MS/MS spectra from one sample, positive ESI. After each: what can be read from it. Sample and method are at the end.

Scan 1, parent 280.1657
263.139 19 C14H19N2O3+ (NH3 lost)
262.107 6
234.112 8 C13H16NO3+ (CH6N2 lost)
205.920 6
166.087 5 C9H12NO2+ (C5H10N2O lost)
120.081 38 C8H10N+ (C6H12N2O3 lost)
115.087 78 C5H11N2O+ (C9H11NO2 lost)
110.071 8 C5H8N3+ (C9H14O3 lost)
101.977 5
91.891 6
90.897 4
86.096 5 C5H12N+ (C9H10N2O3 lost)
85.078 5
70.066 100 C4H8N+
Best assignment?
C14H22N3O3+; most likely C14H21N3O3 as [M+H]+. No structure assigned. Likely class: Carboxylic acids and derivatives. Confidence 0.98. Eluted at 0.4 min.
Chance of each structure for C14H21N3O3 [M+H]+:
- 16% 2-[[(2R)-2,5-diaminopentanoyl]amino]-3-phenylpropanoic acid, NCCCC(N)C(=O)NC(Cc1ccccc1)C(=O)O (in silico)
- 84% something else

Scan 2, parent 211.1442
211.145 13 C11H19N2O2+ precursor
193.134 100 C11H17N2O+ (H2O lost)
193.085 8
183.113 13 C9H15N2O2+ (C2H4 lost)
181.086 14
175.124 17 C11H15N2+ (2 H2O lost)
167.070 75
151.075 8 C9H11O2+ (C2H8N2 lost)
149.060 21
137.060 7 C8H9O2+ (C3H10N2 lost)
123.092 15 C7H11N2+ (C4H8O2 lost)
123.080 7 C8H11O+ (C3H8N2O lost)
123.044 8 C7H7O2+ (C4H12N2 lost)
121.039 18
109.065 7
107.060 53 C6H7N2+ (C5H12O2 lost)
99.044 9 C5H7O2+ (C6H12N2 lost)
95.060 12 C5H7N2+ (C6H12O2 lost)
95.049 7 C6H7O+ (C5H12N2O lost)
84.045 13 C4H6NO+ (C7H13NO lost)
81.045 22 C4H5N2+ (C7H14O2 lost)
72.081 24 C4H10N+ (C7H9NO2 lost)
Annotation?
C11H19N2O2+; most likely C11H18N2O2 as [M+H]+. No structure assigned. Confidence 0.91. Eluted at 0.6 min.

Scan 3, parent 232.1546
232.155 37 C11H22NO4+ precursor
200.082 13
197.081 9
188.118 91
173.081 16 C8H13O4+ (C3H9N lost)
169.085 4
151.076 8 C9H11O2+ (C2H11NO2 lost)
135.124 4
132.030 5
113.149 4
95.061 43
94.065 44 C6H8N+ (C5H14O4 lost)
87.100 39
86.097 62 C5H12N+ (C6H10O4 lost)
85.029 100 C4H5O2+ (C7H17NO2 lost)
81.045 10
73.084 18
72.081 38 C4H10N+ (C7H12O4 lost)
70.066 4 C4H8N+ (C7H14O4 lost)
60.081 9 C3H10N+ (C8H12O4 lost)
Annotation?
Lipid: CAR 4:0 (C11H21NO4, [M+H]+). Branching and the place of the chain on the backbone are not determined. Eluted at 0.7 min.

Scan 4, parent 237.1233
237.126 4 C12H17N2O3+ precursor
191.118 7 C11H15N2O+ (CH2O2 lost)
177.089 18
166.086 100 C9H12NO2+ (C3H5NO lost)
146.061 3
139.939 2
136.077 8 C8H10NO+ (C4H7NO2 lost)
129.102 3
120.081 83 C8H10N+ (C4H7NO3 lost)
86.097 3
84.081 5 C5H10N+ (C7H7NO3 lost)
Identity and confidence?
C12H17N2O3+; most likely C12H16N2O3 as [M+H]+. No structure assigned. Likely class: Carboxylic acids and derivatives. Confidence 0.98. Eluted at 0.9 min.
Chance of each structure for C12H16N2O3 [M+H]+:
- 30% Ala-phe, CC(N)C(=O)NC(Cc1ccccc1)C(=O)O
- 70% something else

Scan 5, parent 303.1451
303.145 8 C15H19N4O3+ precursor
285.134 10 C15H17N4O2+ (H2O lost)
257.141 5 C14H17N4O+ (CH2O2 lost)
243.064 15 C12H9N3O3+•
200.080 2
158.840 2
156.077 10 C6H10N3O2+ (C9H9NO lost)
141.054 2
138.067 3
133.061 2
116.070 4 C5H10NO2+ (C10H9N3O lost)
115.086 3
110.071 100 C5H8N3+ (C10H11NO3 lost)
95.061 2
86.097 20 C5H12N+
84.081 3
83.061 3
72.081 4
70.065 9 C4H8N+
56.893 2
Annotation?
C15H19N4O3+; most likely C15H18N4O3 as [M+H]+. No structure assigned. Likely class: Carboxylic acids and derivatives. Confidence 0.96. Eluted at 0.4 min.
Chance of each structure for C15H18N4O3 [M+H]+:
- 17% Histidinyl-Phenylalanine, NC(Cc1cnc[nH]1)C(=O)NC(Cc1ccccc1)C(=O)O
- 83% something else

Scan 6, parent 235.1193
235.119 100 C11H15N4O2+ precursor
217.109 2 C11H13N4O+ (H2O lost)
207.125 4 C10H15N4O+ (CO lost)
207.030 3
175.059 3
166.062 5 C7H8N3O2+ (C4H7N lost)
163.003 4
162.103 7 C9H12N3+ (C2H3NO2 lost)
161.024 4
144.992 3
143.013 3
135.008 2
132.053 2
130.086 3 C6H12NO2+ (C5H3N3 lost)
116.997 4
110.071 23 C5H8N3+ histidine immonium
106.050 3
98.987 4
86.097 2 C5H12N+ (C6H3N3O2 lost)
84.960 5
82.053 2
70.066 10 C4H8N+ pyrrolinium (proline/pyrrolidine immonium)
Best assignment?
C11H14N4O2, seen as [M+H]+; assigned to Cyclo(his-pro), O=C1C(Cc2cnc[nH]2)N=C(O)C2CCCN12. Likely class: Carboxylic acids and derivatives. Confidence 1.00. Eluted at 0.3 min.
Chance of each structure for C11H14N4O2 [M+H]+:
- 100% Cyclo(his-pro), O=C1C(Cc2cnc[nH]2)N=C(O)C2CCCN12
- 0% something else

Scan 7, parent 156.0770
156.077 18 C6H10N3O2+ precursor
110.071 100 C5H8N3+ histidine immonium
95.060 7 C5H7N2+ (CH3NO2 lost)
93.045 2
83.061 3
74.097 2
Identity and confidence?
C6H9N3O2, seen as [M+H]+; assigned to histidine, NC(Cc1c[nH]cn1)C(=O)O. Likely class: Carboxylic acids and derivatives. Confidence 0.91. Eluted at 0.2 min.
Chance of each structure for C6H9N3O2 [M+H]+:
- 91% histidine, NC(Cc1c[nH]cn1)C(=O)O
- 9% something else

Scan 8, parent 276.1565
258.146 12 C11H20N3O4+ (H2O lost)
244.131 7
219.134 9 C9H19N2O4+ (C2H3NO lost)
189.125 8 C8H17N2O3+ (C3H5NO2 lost)
168.010 6
145.061 37 C5H9N2O3+ (C6H13NO2 lost)
132.102 67 C6H14NO2+ (C5H8N2O3 lost)
130.050 9 C5H8NO3+ (C6H14N2O2 lost)
129.103 8 C6H13N2O+ (C5H9NO4 lost)
117.066 39 C4H9N2O2+ (C7H13NO3 lost)
99.055 25 C4H7N2O+ (C7H15NO4 lost)
91.893 6
86.097 100 C5H12N+ (C6H10N2O5 lost)
84.081 11 C5H10N+ (C6H12N2O5 lost)
72.045 6 C3H6NO+
69.045 13 C3H5N2+
60.045 24 C2H6NO+
Annotation?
C11H22N3O5+; most likely C11H21N3O5 as [M+H]+. No structure assigned. Likely class: Carboxylic acids and derivatives. Confidence 0.98. Eluted at 0.5 min.
Chance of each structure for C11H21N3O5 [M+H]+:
- 41% Gly-Ser-Leu, CC(C)CC(NC(=O)C(CO)NC(=O)CN)C(=O)O
- 6% Gly-Ser-Ile, CCC(C)C(NC(=O)C(CO)NC(=O)CN)C(=O)O
- 53% something else

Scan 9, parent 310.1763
310.176 100 C15H24N3O4+ precursor
292.118 10
266.186 4 C14H24N3O2+ (CO2 lost)
264.171 43 C14H22N3O2+ (CH2O2 lost)
264.127 8
249.160 3 C14H21N2O2+ (CH3NO2 lost)
246.161 10 C14H20N3O+ (CH2O2 + H2O lost)
237.160 19 C13H21N2O2+ (C2H3NO2 lost)
229.135 5 C14H17N2O+ (CH7NO3 lost)
219.149 12 C13H19N2O+ (C2H5NO3 lost)
182.081 3 C9H12NO3+ (C6H12N2O lost)
178.087 4 C10H12NO2+ (C5H12N2O2 lost)
166.086 11 C9H12NO2+ (C6H12N2O2 lost)
136.076 4 C8H10NO+ (C7H14N2O3 lost)
132.081 6 C9H10N+ (C6H14N2O4 lost)
131.061 3 C8H7N2+ (C7H17NO4 lost)
129.102 4 C6H13N2O+ (C9H11NO3 lost)
120.081 29 C8H10N+ (C7H14N2O4 lost)
97.028 3 C5H5O2+
95.060 9 C5H7N2+
86.097 6 C5H12N+
84.081 3 C5H10N+
Annotation?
C15H24N3O4+; most likely C15H23N3O4 as [M+H]+. No structure assigned. Likely class: Carboxylic acids and derivatives. Confidence 0.84. Eluted at 0.5 min.

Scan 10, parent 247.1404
247.141 100 C9H19N4O4+ precursor
188.092 27 C8H14NO4+ (CH5N3 lost)
187.108 13 C8H15N2O3+ (CH4N2O lost)
175.119 36 C6H15N4O2+ (C3H4O2 lost)
174.992 8
158.093 6 C6H12N3O2+ (C3H7NO2 lost)
148.061 10 C5H10NO4+ (C4H9N3 lost)
135.003 8
133.097 7 C5H13N2O2+ (C4H6N2O2 lost)
130.098 42 C5H12N3O+ (C4H7NO3 lost)
130.050 6 C5H8NO3+ (C4H11N3O lost)
118.086 86 C5H12NO2+ (C4H7N3O2 lost)
116.071 26 C5H10NO2+ (C4H9N3O2 lost)
115.087 28 C5H11N2O+ (C4H8N2O3 lost)
113.071 8 C5H9N2O+ (C4H10N2O3 lost)
112.087 12 C5H10N3+ (C4H9NO4 lost)
86.096 37 C5H12N+ (C4H7N3O4 lost)
84.081 6 C5H10N+ (C4H9N3O4 lost)
84.045 10 C4H6NO+ (C5H13N3O3 lost)
72.081 42 C4H10N+ (C5H9N3O4 lost)
70.065 47 C4H8N+ (C5H11N3O4 lost)
60.056 6
Identity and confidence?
C9H19N4O4+; most likely C9H18N4O4 as [M+H]+. No structure assigned. Likely class: Carboxylic acids and derivatives. Confidence 0.91. Eluted at 0.3 min.
Chance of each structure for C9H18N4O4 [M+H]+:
- 13% CC(O)C(=O)NC(CCCNC(=N)N)C(=O)O (in silico)
- 87% something else

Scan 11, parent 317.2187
317.219 18 C14H29N4O4+ precursor
257.112 10
239.977 4
228.132 4
204.134 5 C8H18N3O3+ (C6H11NO lost)
186.124 23 C8H16N3O2+ (C6H13NO2 lost)
169.098 5 C8H13N2O2+ (C6H16N2O2 lost)
157.133 4
147.077 3
139.087 4
132.102 5 C6H14NO2+ (C8H15N3O2 lost)
130.050 5 C5H8NO3+ (C9H21N3O lost)
129.102 100 C6H13N2O+ (C8H16N2O3 lost)
117.102 3
116.071 7 C5H10NO2+
115.087 5 C5H11N2O+
101.107 4 C5H13N2+
86.097 16 C5H12N+
84.081 43 C5H10N+
84.045 5 C4H6NO+
72.081 16 C4H10N+
70.066 10 C4H8N+
Best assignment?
C14H29N4O4+; most likely C14H28N4O4 as [M+H]+. No structure assigned. Likely class: Polypeptides. Confidence 0.98. Eluted at 0.4 min.
Chance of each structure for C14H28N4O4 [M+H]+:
- 6% Gly-Lys-Leu, CC(C)CC(NC(=O)C(CCCCN)NC(=O)CN)C(=O)O
- 4% Gly-Lys-Ile, CCC(C)C(NC(=O)C(CCCCN)NC(=O)CN)C(=O)O
- 90% something else

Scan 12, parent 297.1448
297.144 100 C14H21N2O5+ precursor
279.134 21 C14H19N2O4+ (H2O lost)
177.089 9
139.050 16 C6H7N2O2+ (C8H14O3 lost)
103.039 7 C4H7O3+ (C10H14N2O2 lost)
93.121 6
83.049 31 C5H7O+
79.096 6
69.089 5
59.050 11 C3H7O+
What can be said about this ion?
C14H21N2O5+; most likely C14H20N2O5 as [M+H]+. No structure assigned. Confidence 0.78. Eluted at 0.7 min.

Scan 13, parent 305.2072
305.207 11 C14H29N2O5+ precursor
288.181 11 C14H26NO5+ (NH3 lost)
287.195 6
251.178 8
242.177 6
221.897 5
187.109 8 C8H15N2O3+ (C6H14O2 lost)
116.071 100 C5H10NO2+ (C9H19NO3 lost)
115.086 9 C5H11N2O+ (C9H18O4 lost)
74.946 5
70.066 69 C4H8N+
Annotation?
C14H29N2O5+; most likely C14H28N2O5 as [M+H]+. No structure assigned. Likely class: Carboxylic acids and derivatives. Confidence 0.95. Eluted at 1.0 min.
Chance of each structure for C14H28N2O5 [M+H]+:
- 8% CC(O)CCCCC(O)CC(=O)NC(CCCN)C(=O)O (in silico)
- 8% NCCCC(NC(=O)CC(O)CCCCCCO)C(=O)O (in silico)
- 3% CCCCCC(O)C(O)CC(=O)NC(CCCN)C(=O)O (in silico)
- 81% something else

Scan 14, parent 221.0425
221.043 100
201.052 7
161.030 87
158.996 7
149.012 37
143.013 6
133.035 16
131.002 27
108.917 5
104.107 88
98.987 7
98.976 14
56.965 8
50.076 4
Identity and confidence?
Unassigned. Eluted at 0.3 min.

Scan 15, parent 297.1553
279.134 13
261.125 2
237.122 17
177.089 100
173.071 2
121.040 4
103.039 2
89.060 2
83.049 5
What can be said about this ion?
Not annotated. Eluted at 1.0 min.

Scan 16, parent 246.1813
246.182 12 C11H24N3O3+ precursor
229.155 33 C11H21N2O3+ (NH3 lost)
229.120 5
228.136 7
228.122 6
200.128 35 C10H18NO3+ (CH6N2 lost)
183.113 11 C9H15N2O2+ (C2H9NO lost)
182.118 6 C10H16NO2+ (CH8N2O lost)
143.118 8 C7H15N2O+ (C4H9NO2 lost)
142.086 5 C7H12NO2+ (C4H12N2O lost)
133.097 8 C5H13N2O2+ (C6H11NO lost)
133.061 7 C4H9N2O3+ (C7H15N lost)
131.058 10
129.102 12 C6H13N2O+ (C5H11NO2 lost)
118.086 6 C5H12NO2+ (C6H12N2O lost)
116.071 7 C5H10NO2+ (C6H14N2O lost)
115.087 69 C5H11N2O+ (C6H13NO2 lost)
87.032 5
86.097 59 C5H12N+ (C6H12N2O3 lost)
84.045 7 C4H6NO+ (C7H18N2O2 lost)
72.081 21 C4H10N+ (C7H14N2O3 lost)
70.066 100 C4H8N+ (C7H16N2O3 lost)
Best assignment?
C11H24N3O3+; most likely C11H23N3O3 as [M+H]+. No structure assigned. Likely class: Carboxylic acids and derivatives. Confidence 0.97. Eluted at 0.4 min.
Chance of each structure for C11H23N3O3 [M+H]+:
- 12% 2-[[(2R)-2,5-diaminopentanoyl]amino]-4-methylpentanoic acid, CC(C)CC(NC(=O)C(N)CCCN)C(=O)O (in silico)
- 7% 2-[[(2S)-2,5-diaminopentanoyl]amino]-3-methylpentanoic acid, CCC(C)C(NC(=O)C(N)CCCN)C(=O)O (in silico)
- 81% something else

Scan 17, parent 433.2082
419.510 5
313.044 9
313.012 7
205.097 33 C11H13N2O2+
188.071 100 C11H10NO2+
146.060 18 C9H8NO+
68.050 3
52.901 3
Best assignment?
C21H29N4O6+; most likely C21H28N4O6 as [M+H]+. No structure assigned. Confidence 0.94. Eluted at 0.8 min.

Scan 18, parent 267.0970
267.097 100 C12H15N2O5+ precursor
249.123 16
249.087 81 C12H13N2O4+ (H2O lost)
244.899 7
231.077 8 C12H11N2O3+ (2 H2O lost)
221.103 7
168.184 6
139.051 52 C6H7N2O2+ (C6H8O3 lost)
121.040 23 C6H5N2O+ (C6H10O4 lost)
120.081 22 C8H10N+ (C4H5NO5 lost)
111.080 9 C7H11O+ (C5H4N2O4 lost)
110.071 10
86.097 7
84.081 7 C5H10N+ (C7H5NO5 lost)
70.066 12 C4H8N+ (C8H7NO5 lost)
57.034 19 C3H5O+
Which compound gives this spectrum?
Composition C12H15N2O5+; not identified further. Confidence 0.97. Eluted at 0.5 min.

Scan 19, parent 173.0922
138.055 3
130.086 9 C6H12NO2+ (HNCO lost)
127.076 2
116.071 2
113.071 3
113.060 4
112.076 100 C6H10NO+ (CH3NO2 lost)
111.081 1
109.065 1
99.081 1
99.044 2
95.049 5 C6H7O+ (CH6N2O2 lost)
94.065 3
86.097 2
85.065 2
84.081 12 C5H10N+ (C2H3NO3 lost)
81.070 1
71.050 2
70.065 7 C4H8N+ (C3H5NO3 lost)
69.070 30 C5H9+ (C2H4N2O3 lost)
67.055 9 C5H7+ (C2H6N2O3 lost)
56.965 1
Which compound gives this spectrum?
C7H13N2O3+; most likely C7H12N2O3 as [M+H]+. No structure assigned. Confidence 0.73. Eluted at 0.4 min.

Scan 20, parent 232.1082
232.108 34 C12H14N3O2+ precursor
188.118 100 C11H14N3+ (CO2 lost)
173.094 3
173.081 6
171.092 3
159.093 4
144.102 3
144.081 4
140.082 3
132.029 10
112.088 3
108.081 6 C7H10N+ (C5H4N2O2 lost)
107.060 4 C6H7N2+ (C6H7NO2 lost)
95.060 44 C5H7N2+ (C7H7NO2 lost)
94.065 54 C6H8N+ (C6H6N2O2 lost)
88.039 3
86.096 4
86.024 3
85.029 31 C4H5O2+ (C8H9N3 lost)
81.045 15 C4H5N2+ (C8H9NO2 lost)
70.065 5 C4H8N+ (C8H6N2O2 lost)
60.081 3
Which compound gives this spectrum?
Composition C12H14N3O2+; not identified further. Confidence 0.98. Eluted at 0.5 min.

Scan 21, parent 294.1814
294.181 21 C15H24N3O3+ precursor
277.155 8 C15H21N2O3+ (NH3 lost)
277.121 2
276.171 2 C15H22N3O2+ (H2O lost)
276.145 9
258.133 7
231.151 3
230.139 4
210.112 3
147.113 12 C6H15N2O2+ (C9H9NO lost)
147.077 12
130.086 7 C6H12NO2+ (C9H12N2O lost)
130.050 8
129.102 26 C6H13N2O+ (C9H11NO2 lost)
120.081 26 C8H10N+ (C7H14N2O3 lost)
101.108 5 C5H13N2+ (C10H11NO3 lost)
100.112 16
88.040 2
87.044 2
86.096 3
84.081 100 C5H10N+
56.050 2 C3H6N+
Identity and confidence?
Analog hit: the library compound | NCCCCC(NC(=O)Cc1ccccc1)C(=O)O | [M+H]+ | delta +29.0265 | +CH3N. That gives C15H23N3O3 ([M+H]+). The link is tentative. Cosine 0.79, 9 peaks. Eluted at 0.4 min.

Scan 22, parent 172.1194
172.120 15 C6H14N5O+ precursor
154.087 1
154.035 1
113.071 1
112.087 50 C5H10N3+ (CH4N2O lost)
70.066 100 C4H8N+ (C2H6N4O lost)
Which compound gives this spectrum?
Composition C6H14N5O+; not identified further. Confidence 0.98. Eluted at 0.3 min.

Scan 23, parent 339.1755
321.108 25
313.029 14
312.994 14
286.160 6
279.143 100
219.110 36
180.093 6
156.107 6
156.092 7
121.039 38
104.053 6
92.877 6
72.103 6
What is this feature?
No confident match or formula. Eluted at 0.9 min.

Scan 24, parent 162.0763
162.076 12 C6H12NO4+ precursor
144.113 6
144.065 8 C6H10NO3+ (H2O lost)
130.098 6
116.071 31 C5H10NO2+ (CH2O2 lost)
116.034 5 C4H6NO3+ (C2H6O lost)
112.087 20
103.039 10 C4H7O3+ (C2H5NO lost)
102.055 10 C4H8NO2+ (C2H4O2 lost)
98.060 12 C5H8NO+ (CH2O2 + H2O lost)
88.039 9 C3H6NO2+ (C3H6O2 lost)
85.065 5 C5H9O+ (CH3NO3 lost)
85.029 11 C4H5O2+ (C2H7NO2 lost)
84.960 5
84.045 21 C4H6NO+ (C2H6O3 lost)
74.060 9 C3H8NO+ (C3H4O3 lost)
74.024 11 C2H4NO2+ (C4H8O2 lost)
72.045 22 C3H6NO+ (C3H6O3 lost)
70.066 100 C4H8N+ (C2H4O4 lost)
60.081 7 C3H10N+ (C3H2O4 lost)
60.045 13 C2H6NO+ (C4H6O3 lost)
56.050 5 C3H6N+ (C3H6O4 lost)
Annotation?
Composition C6H12NO4+; not identified further. Confidence 1.00. Eluted at 0.3 min.
Chance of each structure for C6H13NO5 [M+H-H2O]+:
- 14% 3-amino-3-deoxy-glucopyranose, NC1C(O)C(O)OC(CO)C1O
- 8% 2-amino-6-(hydroxymethyl)oxane-3,4,5-triol, NC1OC(CO)C(O)C(O)C1O
- 3% 4-deoxy-4-amino-beta-glucose, NC1C(CO)OC(O)C(O)C1O
- 3% Glucosamine, NC1C(O)OC(CO)C(O)C1O
- 72% something else

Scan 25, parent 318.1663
318.167 6 C13H24N3O6+ precursor
279.129 5
213.160 9 C11H21N2O2+ (C2H3NO4 lost)
201.124 11 C9H17N2O3+ (C4H7NO3 lost)
197.129 11 C10H17N2O2+ (C3H7NO4 lost)
185.165 37 C10H21N2O+ (C3H3NO5 lost)
185.129 9 C9H17N2O2+ (C4H7NO4 lost)
173.092 7 C7H13N2O3+ (C6H11NO3 lost)
171.149 8 C9H19N2O+ (C4H5NO5 lost)
159.077 11 C6H11N2O3+ (C7H13NO3 lost)
157.134 42 C8H17N2O+ (C5H7NO5 lost)
148.062 9 C5H10NO4+ (C8H14N2O2 lost)
143.118 21 C7H15N2O+ (C6H9NO5 lost)
129.103 7 C6H13N2O+ (C7H11NO5 lost)
116.071 6 C5H10NO2+
86.097 100 C5H12N+
84.081 11 C5H10N+
72.081 56 C4H10N+
70.066 20 C4H8N+
55.055 4
What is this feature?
C13H24N3O6+; most likely C13H23N3O6 as [M+H]+. No structure assigned. Confidence 0.95. Eluted at 0.5 min.

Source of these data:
Organism or sample type: Homo sapiens
MS platform: Q Exactive
Material: skin swab
Study: Pharm vs Control Skin study
Keywords: Skin, Metabolomics, Drugs
